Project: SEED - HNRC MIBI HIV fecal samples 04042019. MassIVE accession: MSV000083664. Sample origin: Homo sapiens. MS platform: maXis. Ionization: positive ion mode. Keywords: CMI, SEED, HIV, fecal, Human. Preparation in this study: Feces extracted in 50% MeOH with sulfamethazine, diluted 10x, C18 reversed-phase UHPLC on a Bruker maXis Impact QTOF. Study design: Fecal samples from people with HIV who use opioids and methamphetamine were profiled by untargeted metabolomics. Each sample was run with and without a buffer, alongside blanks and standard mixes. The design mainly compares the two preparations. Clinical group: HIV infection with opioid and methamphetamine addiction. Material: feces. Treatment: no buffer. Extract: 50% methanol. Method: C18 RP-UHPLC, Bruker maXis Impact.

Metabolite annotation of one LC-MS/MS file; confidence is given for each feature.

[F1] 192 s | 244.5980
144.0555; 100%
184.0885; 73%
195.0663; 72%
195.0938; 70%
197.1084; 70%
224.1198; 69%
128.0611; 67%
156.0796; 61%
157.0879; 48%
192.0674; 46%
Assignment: Unknown.

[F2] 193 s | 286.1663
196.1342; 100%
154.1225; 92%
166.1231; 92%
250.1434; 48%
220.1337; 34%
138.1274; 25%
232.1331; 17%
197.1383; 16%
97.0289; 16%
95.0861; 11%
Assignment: C14H24NO5+; most likely C14H23NO5 as [M+H]+. No structure assigned. Confidence 0.97.
Assigned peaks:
95.0861 C7H11+
97.0289 C5H5O2+
138.1274 C9H16N+
154.1225 C9H16NO+
166.1231 C10H16NO+
196.1342 C11H18NO2+
220.1337 C13H18NO2+
232.1331 C14H18NO2+
250.1434 C14H20NO3+
Possible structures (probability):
O=C1CC2(CCCCC2)CN1C1OC(CO)C(O)C1O as [M+H]+ (in silico) (12%)
CC(C)CC1CC(=O)N(CC2(O)OCC(O)C(O)C2O)C1 as [M+H-H2O]+ (3%)
something else (85%)

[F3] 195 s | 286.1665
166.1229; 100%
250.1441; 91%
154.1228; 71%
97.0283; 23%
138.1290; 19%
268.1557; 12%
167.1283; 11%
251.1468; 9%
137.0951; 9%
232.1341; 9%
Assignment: C14H24NO5+; most likely C14H23NO5 as [M+H]+. No structure assigned. Confidence 0.95.
Assigned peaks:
97.0283 C5H5O2+
137.0951 C9H13O+
154.1228 C9H16NO+
166.1229 C10H16NO+
232.1341 C14H18NO2+
250.1441 C14H20NO3+
268.1557 C14H22NO4+

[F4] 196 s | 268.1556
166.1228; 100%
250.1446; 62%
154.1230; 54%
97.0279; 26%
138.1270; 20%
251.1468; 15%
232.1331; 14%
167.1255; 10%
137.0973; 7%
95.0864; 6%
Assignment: C14H22NO4+; most likely C14H21NO4 as [M+H]+. No structure assigned. Confidence 0.95.
Assigned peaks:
95.0864 C7H11+
97.0279 C5H5O2+
138.1270 C9H16N+
154.1230 C9H16NO+
166.1228 C10H16NO+
232.1331 C14H18NO2+
250.1446 C14H20NO3+

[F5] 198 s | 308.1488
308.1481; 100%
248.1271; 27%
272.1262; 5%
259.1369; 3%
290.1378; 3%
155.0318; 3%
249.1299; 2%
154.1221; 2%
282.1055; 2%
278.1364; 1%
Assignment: C14H23NNaO5+; most likely C14H23NO5 as [M+Na]+. No structure assigned. Confidence 0.94.
Assigned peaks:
154.1221 C9H16NO+
155.0318 C5H8NaO4+
278.1364 C13H21NNaO4+
290.1378 C14H21NNaO4+
308.1481 precursor

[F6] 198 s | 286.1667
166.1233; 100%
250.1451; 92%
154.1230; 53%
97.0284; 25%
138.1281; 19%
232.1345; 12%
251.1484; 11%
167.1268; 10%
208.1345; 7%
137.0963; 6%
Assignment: C14H24NO5+; most likely C14H23NO5 as [M+H]+. No structure assigned. Confidence 0.98.
Assigned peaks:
97.0284 C5H5O2+
137.0963 C9H13O+
138.1281 C9H16N+
154.1230 C9H16NO+
166.1233 C10H16NO+
208.1345 C12H18NO2+
232.1345 C14H18NO2+
250.1451 C14H20NO3+

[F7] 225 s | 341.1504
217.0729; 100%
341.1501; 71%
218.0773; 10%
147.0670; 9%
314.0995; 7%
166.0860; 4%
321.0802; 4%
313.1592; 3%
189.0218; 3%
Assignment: No annotation.

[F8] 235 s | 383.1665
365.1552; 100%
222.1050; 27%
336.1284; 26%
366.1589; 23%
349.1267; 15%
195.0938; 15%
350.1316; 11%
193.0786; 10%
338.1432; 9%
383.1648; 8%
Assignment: No annotation.

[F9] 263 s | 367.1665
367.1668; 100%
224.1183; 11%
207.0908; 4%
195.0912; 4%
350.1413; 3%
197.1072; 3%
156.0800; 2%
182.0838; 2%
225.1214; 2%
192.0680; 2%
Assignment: Level 3: C22H18N6 | [M+H]+ | Rilpivirine or isomer | Cc1cc(C=CC#N)cc(C)c1Nc1ccnc(Nc2ccc(C#N)cc2)n1. Class: Benzenoids / Benzene and substituted derivatives.
Assigned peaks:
156.0800 C11H10N+
195.0912 C13H11N2+
197.1072 C13H13N2+
207.0908 C14H11N2+
224.1183 C14H14N3+
350.1413 C22H16N5+
367.1668 precursor

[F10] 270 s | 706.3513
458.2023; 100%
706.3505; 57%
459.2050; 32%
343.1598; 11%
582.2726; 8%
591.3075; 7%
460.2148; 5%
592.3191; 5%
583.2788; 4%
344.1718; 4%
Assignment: No annotation.

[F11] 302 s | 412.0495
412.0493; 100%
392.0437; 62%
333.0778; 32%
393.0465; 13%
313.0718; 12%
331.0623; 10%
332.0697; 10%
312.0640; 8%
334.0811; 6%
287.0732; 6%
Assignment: Unknown.

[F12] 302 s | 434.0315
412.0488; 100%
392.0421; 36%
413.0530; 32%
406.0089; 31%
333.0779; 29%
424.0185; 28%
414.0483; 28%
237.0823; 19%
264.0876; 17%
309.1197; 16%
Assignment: Unassigned.

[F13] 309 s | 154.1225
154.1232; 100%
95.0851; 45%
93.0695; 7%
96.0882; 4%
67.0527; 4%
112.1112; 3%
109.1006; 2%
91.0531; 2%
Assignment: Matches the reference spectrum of Gabapentin-lactam. Formula C9H15NO, ion [M+H]+, structure O=C1CC2(CCCCC2)CN1.
Assigned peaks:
67.0527 C5H7+
91.0531 C7H7+
93.0695 C7H9+
95.0851 C7H11+
109.1006 C8H13+
112.1112 C7H14N+
154.1232 precursor

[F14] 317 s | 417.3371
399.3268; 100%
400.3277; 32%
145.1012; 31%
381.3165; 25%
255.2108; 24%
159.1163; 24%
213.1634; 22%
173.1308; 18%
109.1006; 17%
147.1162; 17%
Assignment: C27H45O3+; most likely C27H48O5 as [M+H-2H2O]+. No structure assigned. Likely class: Steroids and steroid derivatives. Confidence 0.88.
Assigned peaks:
109.1006 C8H13+
145.1012 C11H13+
147.1162 C11H15+
159.1163 C12H15+
173.1308 C13H17+
213.1634 C16H21+
255.2108 C19H27+
381.3165 C27H41O+
399.3268 C27H43O2+
Possible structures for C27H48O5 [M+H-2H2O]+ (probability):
5beta-Bufol, CC(CCCC(C)(O)CO)C1CCC2C3C(O)CC4CC(O)CCC4(C)C3CC(O)C12C (9%)
Latimerol, CC(CCCC(CO)CO)C1CCC2C3C(O)CC4CC(O)CCC4(C)C3CC(O)C12C (5%)
something else (86%)

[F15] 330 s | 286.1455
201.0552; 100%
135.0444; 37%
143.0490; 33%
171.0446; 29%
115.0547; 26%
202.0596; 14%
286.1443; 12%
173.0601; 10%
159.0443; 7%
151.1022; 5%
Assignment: Level 2: Piperine | C17H19NO3 | [M+H]+ | C1CCN(C(=O)C=CC=Cc2ccc3c(c2)OCO3)CC1. Class: Alkaloids and derivatives.
Assigned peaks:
115.0547 C9H7+
135.0444 C8H7O2+
143.0490 C10H7O+
159.0443 C10H7O2+
171.0446 C11H7O2+
173.0601 C11H9O2+ (piece *C=CC=Cc1ccc2c(c1)OCO2)
201.0552 C12H9O3+ (piece *C(=O)C=CC=Cc1ccc2c(c1)OCO2)
286.1443 precursor

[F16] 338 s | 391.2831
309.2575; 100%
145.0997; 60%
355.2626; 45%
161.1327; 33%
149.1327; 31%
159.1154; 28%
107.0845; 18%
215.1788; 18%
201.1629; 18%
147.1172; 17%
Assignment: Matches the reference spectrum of 12-Ketolithocholic acid. Formula C24H38O4, ion [M+H]+, structure CC(CCC(=O)O)C1CCC2C3CCC4CC(O)CCC4(C)C3CC(=O)C12C. Belongs to Lipids and lipid-like molecules / Steroids and steroid derivatives.
Assigned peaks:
107.0845 C8H11+
145.0997 C11H13+
147.1172 C11H15+
149.1327 C11H17+
159.1154 C12H15+
161.1327 C12H17+
201.1629 C15H21+
215.1788 C16H23+
309.2575 C23H33+
355.2626 C24H35O2+

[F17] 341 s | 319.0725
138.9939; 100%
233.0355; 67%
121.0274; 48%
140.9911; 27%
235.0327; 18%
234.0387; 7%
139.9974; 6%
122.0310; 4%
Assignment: C17H15ClO4, seen as [M+H]+. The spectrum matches Fenofibric acid, CC(C)(Oc1ccc(C(=O)c2ccc(Cl)cc2)cc1)C(=O)O (MSI level 2). Belongs to Benzene and substituted derivatives.
Assigned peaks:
121.0274 C7H5O2+
138.9939 C7H4ClO+ (piece *C(=O)c1ccc(Cl)cc1)
233.0355 C13H10ClO2+ (piece *Oc1ccc(C(=O)c2ccc(Cl)cc2)cc1)

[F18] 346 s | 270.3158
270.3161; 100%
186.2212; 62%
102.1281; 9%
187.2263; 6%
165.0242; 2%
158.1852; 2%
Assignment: Composition C18H40N+; not identified further. Likely class: Organonitrogen compounds. Confidence 1.00.
Assigned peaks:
102.1281 C6H16N+
186.2212 C12H28N+
270.3161 precursor

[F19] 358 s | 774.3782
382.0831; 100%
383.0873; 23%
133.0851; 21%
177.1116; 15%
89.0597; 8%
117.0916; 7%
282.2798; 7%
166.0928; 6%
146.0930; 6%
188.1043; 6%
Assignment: No annotation.

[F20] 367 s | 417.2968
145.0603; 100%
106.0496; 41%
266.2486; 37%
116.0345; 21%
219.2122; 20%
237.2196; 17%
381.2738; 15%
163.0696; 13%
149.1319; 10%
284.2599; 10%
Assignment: C21H41N2O6+; most likely C21H40N2O6 as [M+H]+. No structure assigned. Likely class: Carboxylic acids and derivatives. Confidence 0.93.
Assigned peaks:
106.0496 C3H8NO3+
116.0345 C4H6NO3+
145.0603 C5H9N2O3+
149.1319 C11H17+
163.0696 C5H11N2O4+
237.2196 C16H29O+
266.2486 C17H32NO+
284.2599 C17H34NO2+
381.2738 C21H37N2O4+
Possible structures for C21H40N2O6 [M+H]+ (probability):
CCCCCCCCCCCCCC(O)CC(=O)NCC(=O)NC(CO)C(=O)O (in silico) (13%)
CC(C)CCCCCCCCCCC(O)CC(=O)NCC(=O)NC(CO)C(=O)O (in silico) (7%)
something else (80%)

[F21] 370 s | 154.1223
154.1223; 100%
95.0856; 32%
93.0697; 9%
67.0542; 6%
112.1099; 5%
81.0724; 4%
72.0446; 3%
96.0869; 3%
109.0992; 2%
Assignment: Gabapentin-lactam, C9H15NO, [M+H]+, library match (level 2). SMILES O=C1CC2(CCCCC2)CN1.
Assigned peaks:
67.0542 C5H7+
72.0446 C3H6NO+
93.0697 C7H9+
95.0856 C7H11+
154.1223 precursor

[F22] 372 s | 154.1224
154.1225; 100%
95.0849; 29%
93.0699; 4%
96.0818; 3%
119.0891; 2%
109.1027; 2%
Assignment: Composition C9H16NO+; not identified further. Confidence 1.00.
Assigned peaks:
93.0699 C7H9+
95.0849 C7H11+
96.0818 C6H10N+
154.1225 precursor

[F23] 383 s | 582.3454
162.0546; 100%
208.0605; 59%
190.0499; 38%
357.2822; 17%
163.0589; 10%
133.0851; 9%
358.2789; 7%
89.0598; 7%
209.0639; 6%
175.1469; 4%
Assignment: Unknown.

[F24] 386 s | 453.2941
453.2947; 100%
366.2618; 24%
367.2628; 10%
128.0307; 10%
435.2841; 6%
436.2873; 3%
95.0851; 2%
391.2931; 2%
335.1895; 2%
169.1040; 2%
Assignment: C22H42N2NaO6+; most likely C22H42N2O6 as [M+Na]+. No structure assigned. Likely class: Carboxylic acids and derivatives. Confidence 0.98.
Assigned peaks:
95.0851 C7H11+
128.0307 C3H7NNaO3+
391.2931 C21H40N2NaO3+
435.2841 C22H40N2NaO5+
453.2947 precursor
Possible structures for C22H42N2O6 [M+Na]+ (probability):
N-3-hydroxy-13-methyl-hexadecanoyl glycyl-serine, CC(C)CCCCCCCCCCCC(O)CC(=O)NCC(=O)NC(CO)C(=O)O (25%)
CCCCCCCCCCCCCCC(O)CC(=O)NCC(=O)NC(CO)C(=O)O (in silico) (6%)
CCCC(C)CCCCCCCCCC(O)CC(=O)NCC(=O)NC(CO)C(=O)O (4%)
something else (65%)

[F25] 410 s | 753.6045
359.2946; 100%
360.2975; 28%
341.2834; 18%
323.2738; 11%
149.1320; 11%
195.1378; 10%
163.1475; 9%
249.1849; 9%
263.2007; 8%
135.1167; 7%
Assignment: Composition C48H81O6+; not identified further. Likely class: Steroids and steroid derivatives. Confidence 1.00.
Assigned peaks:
135.1167 C10H15+
149.1320 C11H17+
163.1475 C12H19+
195.1378 C12H19O2+
249.1849 C16H25O2+
263.2007 C17H27O2+
323.2738 C24H35+
341.2834 C24H37O+
359.2946 C24H39O2+

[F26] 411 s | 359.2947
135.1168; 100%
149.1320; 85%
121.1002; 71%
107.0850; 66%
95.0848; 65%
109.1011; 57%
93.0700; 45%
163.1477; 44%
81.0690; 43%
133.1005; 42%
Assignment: Composition C24H39O2+; not identified further. Likely class: Steroids and steroid derivatives. Confidence 1.00.
Assigned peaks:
81.0690 C6H9+
93.0700 C7H9+
95.0848 C7H11+
107.0850 C8H11+
109.1011 C8H13+
121.1002 C9H13+
133.1005 C10H13+
135.1168 C10H15+
149.1320 C11H17+
163.1477 C12H19+

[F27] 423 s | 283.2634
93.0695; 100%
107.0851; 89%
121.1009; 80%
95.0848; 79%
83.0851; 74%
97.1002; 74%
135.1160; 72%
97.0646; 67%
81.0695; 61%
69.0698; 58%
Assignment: Composition C18H35O2+; not identified further. Likely class: Fatty Acyls. Confidence 1.00.
Assigned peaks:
69.0698 C5H9+
81.0695 C6H9+
83.0851 C6H11+
93.0695 C7H9+
95.0848 C7H11+
97.0646 C6H9O+
97.1002 C7H13+
107.0851 C8H11+
121.1009 C9H13+
135.1160 C10H15+

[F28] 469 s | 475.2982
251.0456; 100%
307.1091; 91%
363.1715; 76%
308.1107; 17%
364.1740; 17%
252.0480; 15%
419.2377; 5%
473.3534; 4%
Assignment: C28H44O4P+; most likely C28H43O4P as [M+H]+. No structure assigned. Likely class: Organic phosphoric acids and derivatives. Confidence 0.90.
Assigned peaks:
251.0456 C12H12O4P+
307.1091 C16H20O4P+
363.1715 C20H28O4P+
Possible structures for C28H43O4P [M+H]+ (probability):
bis(2,4-ditert-butylphenyl) hydrogen phosphate, CC(C)(C)c1ccc(OP(=O)(O)Oc2ccc(C(C)(C)C)cc2C(C)(C)C)c(C(C)(C)C)c1 (30%)
bis(2,6-ditert-butylphenyl) hydrogen phosphate, CC(C)(C)c1cccc(C(C)(C)C)c1OP(=O)(O)Oc1c(C(C)(C)C)cccc1C(C)(C)C (7%)
CC(C)(C)CC(C)(C)c1ccc(OP(=O)(O)Oc2ccc(C(C)(C)CC(C)(C)C)cc2)cc1 (4%)
bis(3,5-ditert-butylphenyl) hydrogen phosphate, CC(C)(C)c1cc(OP(=O)(O)Oc2cc(C(C)(C)C)cc(C(C)(C)C)c2)cc(C(C)(C)C)c1 (3%)
something else (56%)

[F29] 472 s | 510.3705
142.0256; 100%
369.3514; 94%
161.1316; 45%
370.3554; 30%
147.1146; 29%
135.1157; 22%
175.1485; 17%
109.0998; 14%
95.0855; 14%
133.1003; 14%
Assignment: C29H52NO4P, [M+H]+, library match (level 2). SMILES C1CC(OP(=O)(O)OCCN)CC2=CCC3C(CCC4(C)C(C(C)CCCC(C)C)CCC34)C12C.
Assigned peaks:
95.0855 C7H11+
109.0998 C8H13+
133.1003 C10H13+
135.1157 C10H15+
142.0256 C2H9NO4P+
161.1316 C12H17+
175.1485 C13H19+
369.3514 C27H45+ (piece *C1CCC2(C)C(=CCC3C2CCC2(C)C(C(C)CCCC(C)C)CCC32)C1)

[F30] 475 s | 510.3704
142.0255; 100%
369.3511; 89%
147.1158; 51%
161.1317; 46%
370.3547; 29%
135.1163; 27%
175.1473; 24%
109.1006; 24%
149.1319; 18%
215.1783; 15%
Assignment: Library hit: CC(C)CCCC(C)C1CCC2C3CC=C4CC(OP(=O)(O)OCCN)CCC4(C)C3CCC12C; C29H52NO4P; [M+H]+.
Assigned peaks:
109.1006 C8H13+
135.1163 C10H15+
142.0255 C2H9NO4P+
147.1158 C11H15+
149.1319 C11H17+
161.1317 C12H17+
175.1473 C13H19+
215.1783 C16H23+
369.3511 C27H45+ (piece *C1CCC2(C)C(=CCC3C2CCC2(C)C(C(C)CCCC(C)C)CCC32)C1)

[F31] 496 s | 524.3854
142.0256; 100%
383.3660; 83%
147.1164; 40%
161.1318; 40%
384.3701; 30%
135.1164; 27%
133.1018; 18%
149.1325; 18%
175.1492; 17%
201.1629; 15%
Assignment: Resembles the [M+H]+ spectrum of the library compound (CC(C)CCCC(C)C1CCC2C3CC=C4CC(OP(=O)(O)OCCN)CCC4(C)C3CCC12C, m/z 510.3707); the precursor differs by +CH2. Formula C30H54NO4P, [M+H]+. Most simply one more CH2 (methylated form or homolog), position undetermined. The scaffold is a hypothesis.
Assigned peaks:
133.1018 C10H13+
135.1164 C10H15+
142.0256 C2H9NO4P+
147.1164 C11H15+
149.1325 C11H17+
161.1318 C12H17+
175.1492 C13H19+
201.1629 C15H21+
383.3660 C28H47+

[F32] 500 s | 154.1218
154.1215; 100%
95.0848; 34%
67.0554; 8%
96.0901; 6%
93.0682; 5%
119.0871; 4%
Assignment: Composition C9H16NO+; not identified further. Confidence 1.00.
Assigned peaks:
67.0554 C5H7+
93.0682 C7H9+
95.0848 C7H11+
154.1215 precursor

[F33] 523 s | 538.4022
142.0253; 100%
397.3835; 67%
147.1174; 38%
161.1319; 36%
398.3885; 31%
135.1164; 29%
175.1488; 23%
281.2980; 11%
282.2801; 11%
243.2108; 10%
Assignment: [M+H]+ of C31H56NO4P; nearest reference CCC(CCC(C)C1CCC2C3CC=C4CC(OP(=O)(O)OCCN)CCC4(C)C3CCC12C)C(C)C, or a close isomer.
Assigned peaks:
135.1164 C10H15+
142.0253 C2H9NO4P+
147.1174 C11H15+
161.1319 C12H17+
175.1488 C13H19+
243.2108 C18H27+
397.3835 C29H49+

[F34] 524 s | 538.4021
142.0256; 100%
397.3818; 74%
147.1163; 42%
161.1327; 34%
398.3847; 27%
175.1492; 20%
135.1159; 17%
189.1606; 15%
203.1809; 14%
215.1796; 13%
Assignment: C31H56NO4P, [M+H]+: C12(C)CCC3C(CC=C4CC(OP(=O)(O)OCCN)CCC43C)C1CCC2C(C)CCC(CC)C(C)C or an isomer (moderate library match).
Assigned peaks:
135.1159 C10H15+
142.0256 C2H9NO4P+
147.1163 C11H15+
161.1327 C12H17+
175.1492 C13H19+
215.1796 C16H23+
397.3818 C29H49+

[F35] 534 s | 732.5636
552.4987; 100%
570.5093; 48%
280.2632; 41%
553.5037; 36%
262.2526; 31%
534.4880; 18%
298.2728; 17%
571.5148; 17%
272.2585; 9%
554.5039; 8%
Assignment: C40H78NO10+; most likely C40H77NO10 as [M+H]+. No structure assigned. Likely class: Sphingolipids. Confidence 0.98.
Assigned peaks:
262.2526 C18H32N+
272.2585 C16H34NO2+
280.2632 C18H34NO+
298.2728 C18H36NO2+
534.4880 C34H64NO3+
552.4987 C34H66NO4+
570.5093 C34H68NO5+

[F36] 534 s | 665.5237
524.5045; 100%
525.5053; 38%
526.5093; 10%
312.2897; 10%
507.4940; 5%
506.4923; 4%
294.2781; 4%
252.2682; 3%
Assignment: C35H74N2O7P+; most likely C35H73N2O7P as [M+H]+. No structure assigned. Likely class: Organic phosphoric acids and derivatives. Confidence 0.98.
Assigned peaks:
312.2897 C19H38NO2+
506.4923 C33H64NO2+
524.5045 C33H66NO3+

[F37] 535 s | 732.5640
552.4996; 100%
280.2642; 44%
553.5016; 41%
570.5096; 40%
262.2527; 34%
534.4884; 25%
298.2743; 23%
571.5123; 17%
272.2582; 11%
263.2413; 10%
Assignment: C40H78NO10+; most likely C40H77NO10 as [M+H]+. No structure assigned. Likely class: Sphingolipids. Confidence 0.99.
Assigned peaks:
262.2527 C18H32N+
272.2582 C16H34NO2+
280.2642 C18H34NO+
298.2743 C18H36NO2+
534.4884 C34H64NO3+
552.4996 C34H66NO4+
570.5096 C34H68NO5+

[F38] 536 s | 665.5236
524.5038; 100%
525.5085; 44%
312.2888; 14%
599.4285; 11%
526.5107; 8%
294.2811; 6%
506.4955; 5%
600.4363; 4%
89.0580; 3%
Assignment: C35H74N2O7P+; most likely C35H73N2O7P as [M+H]+. No structure assigned. Likely class: Organic phosphoric acids and derivatives. Confidence 0.97.
Assigned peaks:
312.2888 C19H38NO2+
524.5038 C33H66NO3+
